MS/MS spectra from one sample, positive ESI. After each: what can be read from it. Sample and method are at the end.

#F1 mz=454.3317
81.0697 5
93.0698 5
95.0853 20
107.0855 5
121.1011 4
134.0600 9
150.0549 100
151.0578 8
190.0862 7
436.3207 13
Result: Composition C29H44NO3+; not identified further. Class: Prenol lipids. tR 12.9 min.
Peak formulas, by exact mass: 81.0697 C6H9+; 93.0698 C7H9+; 95.0853 C7H11+; 107.0855 C8H11+; 121.1011 C9H13+; 134.0600 C8H8NO+; 150.0549 C8H8NO2+; 190.0862 C11H12NO2+; 436.3207 C29H42NO2+ (H2O lost)

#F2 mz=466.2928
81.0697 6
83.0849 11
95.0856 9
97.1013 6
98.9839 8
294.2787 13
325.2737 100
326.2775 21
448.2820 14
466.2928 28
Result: Lipid: LPE 17:1 (C22H44NO7P, [M+H]+). tR 10.9 min.
Peak formulas, by exact mass: 81.0697 C6H9+; 83.0849 C6H11+; 95.0856 C7H11+; 97.1013 C7H13+; 98.9839 H4O4P+; 294.2787 C19H36NO+; 325.2737 C20H37O3+; 448.2820 C22H43NO6P+ (H2O lost); 466.2928 precursor

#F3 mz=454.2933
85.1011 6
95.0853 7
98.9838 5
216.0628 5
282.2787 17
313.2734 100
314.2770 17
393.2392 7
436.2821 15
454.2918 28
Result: [M+H]+ of LPE 16:0, C21H44NO7P (rule-based lipid annotation). The spectrum gives chain length, not branching or attachment site. tR 11.0 min.
Peak formulas, by exact mass: 85.1011 C6H13+; 95.0853 C7H11+; 98.9838 H4O4P+; 216.0628 C5H15NO6P+; 282.2787 C18H36NO+; 313.2734 C19H37O3+; 393.2392 C19H38O6P+ (C2H7NO lost); 436.2821 C21H43NO6P+ (H2O lost); 454.2918 precursor

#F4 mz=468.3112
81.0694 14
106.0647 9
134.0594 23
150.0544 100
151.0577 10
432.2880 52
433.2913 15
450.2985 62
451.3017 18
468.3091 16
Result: Composition C29H42NO4+; not identified further. tR 12.6 min.
Peak formulas, by exact mass: 81.0694 C6H9+; 106.0647 C7H8N+; 134.0594 C8H8NO+; 150.0544 C8H8NO2+; 432.2880 C29H38NO2+ (2 H2O lost); 450.2985 C29H40NO3+ (H2O lost); 468.3091 precursor

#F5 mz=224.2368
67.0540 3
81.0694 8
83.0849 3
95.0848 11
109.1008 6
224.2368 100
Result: Composition C15H30N+; not identified further. tR 9.2 min.
Peak formulas, by exact mass: 67.0540 C5H7+; 81.0694 C6H9+; 83.0849 C6H11+; 95.0848 C7H11+; 109.1008 C8H13+; 224.2368 precursor

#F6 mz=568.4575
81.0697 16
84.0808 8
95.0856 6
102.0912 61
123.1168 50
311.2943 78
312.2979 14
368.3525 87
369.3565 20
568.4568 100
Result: Likely formula C33H61NO6 ([M+H]+, ion C33H62NO6+). Class: Fatty Acyls. tR 15.1 min.
Chance of each structure for C33H61NO6 [M+H]+: CCCCCCCCCCCCCCCCCC(=O)OCCN1C(C)(C)CC(OC(=O)CCC(=O)O)CC1(C)C (in silico) (22%); other (78%)
Peak formulas, by exact mass: 81.0697 C6H9+; 84.0808 C5H10N+; 95.0856 C7H11+; 102.0912 C5H12NO+; 123.1168 C9H15+; 311.2943 C20H39O2+; 368.3525 C23H46NO2+; 568.4568 precursor

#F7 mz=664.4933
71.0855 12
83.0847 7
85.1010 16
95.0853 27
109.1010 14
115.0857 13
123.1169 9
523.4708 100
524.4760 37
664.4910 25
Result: PE 30:0, C35H70NO8P, [M+H]+; phosphatidylethanolamine by its class-specific fragments. tR 20.7 min.
Peak formulas, by exact mass: 71.0855 C5H11+; 83.0847 C6H11+; 85.1010 C6H13+; 95.0853 C7H11+; 109.1010 C8H13+; 123.1169 C9H15+; 523.4708 C33H63O4+; 664.4910 precursor

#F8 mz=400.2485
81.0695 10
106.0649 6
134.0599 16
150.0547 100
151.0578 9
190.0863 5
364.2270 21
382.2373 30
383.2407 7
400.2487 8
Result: Likely formula C24H33NO4 ([M+H]+, ion C24H34NO4+). tR 10.5 min.
Chance of each structure for C24H33NO4 [M+H]+: CC(=CCCC(C)=CCc1cc(C(=O)O)ccc1N)CCC=C(C)CCC(=O)O (in silico) (17%); other (83%)
Peak formulas, by exact mass: 81.0695 C6H9+; 106.0649 C7H8N+; 134.0599 C8H8NO+; 150.0547 C8H8NO2+; 190.0863 C11H12NO2+; 364.2270 C24H30NO2+ (2 H2O lost); 382.2373 C24H32NO3+ (H2O lost); 400.2487 precursor

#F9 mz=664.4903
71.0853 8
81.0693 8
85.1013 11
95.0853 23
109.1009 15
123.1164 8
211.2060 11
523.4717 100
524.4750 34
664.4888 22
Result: Fragments are those of a phosphatidylethanolamine. Mass fits PE 30:0, C35H70NO8P, as [M+H]+. tR 20.0 min.
Peak formulas, by exact mass: 71.0853 C5H11+; 81.0693 C6H9+; 85.1013 C6H13+; 95.0853 C7H11+; 109.1009 C8H13+; 123.1164 C9H15+; 211.2060 C14H27O+; 523.4717 C33H63O4+; 664.4888 precursor

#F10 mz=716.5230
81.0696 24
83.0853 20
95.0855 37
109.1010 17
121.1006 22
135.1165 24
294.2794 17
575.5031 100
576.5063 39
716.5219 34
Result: phosphatidylethanolamine; PE 34:2; C39H74NO8P; [M+H]+. tR 21.7 min.
Peak formulas, by exact mass: 81.0696 C6H9+; 83.0853 C6H11+; 95.0855 C7H11+; 109.1010 C8H13+; 121.1006 C9H13+; 135.1165 C10H15+; 294.2794 C19H36NO+; 575.5031 C37H67O4+; 716.5219 precursor

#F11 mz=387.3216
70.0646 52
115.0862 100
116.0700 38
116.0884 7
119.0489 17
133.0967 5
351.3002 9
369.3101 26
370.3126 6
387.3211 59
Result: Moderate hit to 3-hydroxyhexadecanoyl ornithine, CCCCCCCCCCCCCC(O)CC(=O)NC(CCCN)C(=O)O; C21H42N2O4 as [M+H]+. The formula is firmer than the structure. Chain, branch and double-bond positions are not determined. tR 9.7 min.
Peak formulas, by exact mass: 70.0646 C4H8N+; 115.0862 C5H11N2O+; 116.0700 C5H10NO2+; 133.0967 C5H13N2O2+; 351.3002 C21H39N2O2+ (2 H2O lost); 369.3101 C21H41N2O3+ (H2O lost); 387.3211 precursor

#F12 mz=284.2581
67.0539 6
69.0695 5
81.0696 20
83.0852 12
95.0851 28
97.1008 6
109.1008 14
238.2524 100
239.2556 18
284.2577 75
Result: Likely formula C17H33NO2 ([M+H]+, ion C17H34NO2+). tR 9.9 min.
Chance of each structure for C17H33NO2 [M+H]+: CCCCCCCCCCCC1CCCC(C(=O)O)N1 (in silico) (9%); CCCCCCC=CCCCCCCCC(N)C(=O)O (in silico) (8%); 5-dodecylpyrrolidine-2-carboxylic acid, CCCCCCCCCCCCC1CCC(C(=O)O)N1 (8%); other (75%)
Peak formulas, by exact mass: 67.0539 C5H7+; 69.0695 C5H9+; 81.0696 C6H9+; 83.0852 C6H11+; 95.0851 C7H11+; 97.1008 C7H13+; 109.1008 C8H13+; 238.2524 C16H32N+ (CH2O2 lost); 284.2577 precursor

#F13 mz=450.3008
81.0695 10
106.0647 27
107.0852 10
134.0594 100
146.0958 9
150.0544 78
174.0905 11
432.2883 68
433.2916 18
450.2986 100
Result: Ion formula probably C29H40NO3+. tR 12.6 min.
Peak formulas, by exact mass: 81.0695 C6H9+; 106.0647 C7H8N+; 107.0852 C8H11+; 134.0594 C8H8NO+; 146.0958 C10H12N+; 150.0544 C8H8NO2+; 174.0905 C11H12NO+; 432.2883 C29H38NO2+ (H2O lost); 450.2986 precursor

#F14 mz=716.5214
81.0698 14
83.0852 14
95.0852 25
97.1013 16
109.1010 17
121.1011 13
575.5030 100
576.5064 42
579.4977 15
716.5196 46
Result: Fragments are those of a phosphatidylethanolamine. Mass fits PE 34:2, C39H74NO8P, as [M+H]+. Only the total of carbons and double bonds is known. tR 20.2 min.
Peak formulas, by exact mass: 81.0698 C6H9+; 83.0852 C6H11+; 95.0852 C7H11+; 97.1013 C7H13+; 109.1010 C8H13+; 121.1011 C9H13+; 575.5030 C37H67O4+; 579.4977 C36H67O5+; 716.5196 precursor

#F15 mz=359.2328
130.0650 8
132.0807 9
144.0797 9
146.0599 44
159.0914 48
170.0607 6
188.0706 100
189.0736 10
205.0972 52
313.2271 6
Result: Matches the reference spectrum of C10:0 N-Acyl Tryptophan. Formula C21H30N2O3, ion [M+H]+, structure CCCCCCCCCC(=O)NC(Cc1c[nH]c2ccccc12)C(=O)O. tR 10.6 min.
Peak formulas, by exact mass: 130.0650 C9H8N+ indolylmethyl (quinolinium); 132.0807 C9H10N+ (piece *Cc1c[nH]c2ccccc12); 144.0797 C10H10N+; 146.0599 C9H8NO+; 159.0914 C10H11N2+ tryptophan immonium; 188.0706 C11H10NO2+ (piece *C(Cc1c[nH]c2ccccc12)C(=O)O); 205.0972 C11H13N2O2+ (piece *NC(Cc1c[nH]c2ccccc12)C(=O)O); 313.2271 C20H29N2O+ (CH2O2 lost)

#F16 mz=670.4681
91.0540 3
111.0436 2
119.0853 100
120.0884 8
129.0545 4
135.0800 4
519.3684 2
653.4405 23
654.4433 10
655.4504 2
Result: Ion formula probably C40H64NO7+. tR 19.0 min.
Peak formulas, by exact mass: 119.0853 C9H11+; 653.4405 C40H61O7+ (NH3 lost)

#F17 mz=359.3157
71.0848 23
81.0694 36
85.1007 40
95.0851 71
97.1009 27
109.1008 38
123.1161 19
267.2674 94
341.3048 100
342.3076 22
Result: MG 18:0, C21H42O4, [M+H]+ (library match). tR 15.8 min.
Peak formulas, by exact mass: 71.0848 C5H11+; 81.0694 C6H9+; 85.1007 C6H13+; 95.0851 C7H11+; 97.1009 C7H13+; 109.1008 C8H13+; 123.1161 C9H15+; 267.2674 C18H35O+ (C3H8O3 lost); 341.3048 C21H41O3+ (H2O lost)

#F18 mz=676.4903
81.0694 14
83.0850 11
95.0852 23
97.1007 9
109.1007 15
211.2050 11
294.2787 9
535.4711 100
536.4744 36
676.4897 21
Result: PE 31:1, C36H70NO8P, [M+H]+; phosphatidylethanolamine by its class-specific fragments. Only the total of carbons and double bonds is known. tR 19.0 min.
Peak formulas, by exact mass: 81.0694 C6H9+; 83.0850 C6H11+; 95.0852 C7H11+; 97.1007 C7H13+; 109.1007 C8H13+; 211.2050 C14H27O+; 294.2787 C19H36NO+; 535.4711 C34H63O4+; 676.4897 precursor

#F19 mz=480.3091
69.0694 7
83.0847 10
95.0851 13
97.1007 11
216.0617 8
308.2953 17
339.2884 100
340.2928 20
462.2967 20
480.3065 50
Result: Lipid: LPE 18:1 (C23H46NO7P, [M+H]+). tR 11.3 min.
Peak formulas, by exact mass: 69.0694 C5H9+; 83.0847 C6H11+; 95.0851 C7H11+; 97.1007 C7H13+; 216.0617 C5H15NO6P+; 308.2953 C20H38NO+; 339.2884 C21H39O3+; 462.2967 C23H45NO6P+ (H2O lost); 480.3065 precursor

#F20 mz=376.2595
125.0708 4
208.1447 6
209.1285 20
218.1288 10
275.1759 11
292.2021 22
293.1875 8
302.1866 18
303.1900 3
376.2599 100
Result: Composition C21H34N3O3+; not identified further. tR 9.2 min.
Peak formulas, by exact mass: 125.0708 C6H9N2O+; 208.1447 C11H18N3O+; 209.1285 C11H17N2O2+; 218.1288 C12H16N3O+; 292.2021 C16H26N3O2+ (C5H8O lost); 293.1875 C19H23N3+•; 302.1866 C17H24N3O2+ (C4H10O lost); 376.2599 precursor

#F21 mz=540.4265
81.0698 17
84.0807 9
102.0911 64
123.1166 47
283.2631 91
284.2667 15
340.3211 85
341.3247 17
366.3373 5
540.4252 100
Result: Likely formula C31H57NO6 ([M+H]+, ion C31H58NO6+). tR 13.5 min.
Chance of each structure for C31H57NO6 [M+H]+: CCCCCCCCCCCCCCCC(=O)OCCN1C(C)(C)CC(OC(=O)CCC(=O)O)CC1(C)C (in silico) (23%); other (77%)
Peak formulas, by exact mass: 81.0698 C6H9+; 84.0807 C5H10N+; 102.0911 C5H12NO+; 123.1166 C9H15+; 283.2631 C18H35O2+; 340.3211 C21H42NO2+; 540.4252 precursor

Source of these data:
Sample origin: Burkholderia
Acquired on: impact
Medium: LB
Extract: ethyl acetate
Time: 24 h
Strain: Burkholderia thailandensis E264
Study: Burkholderia trimethoprim LB
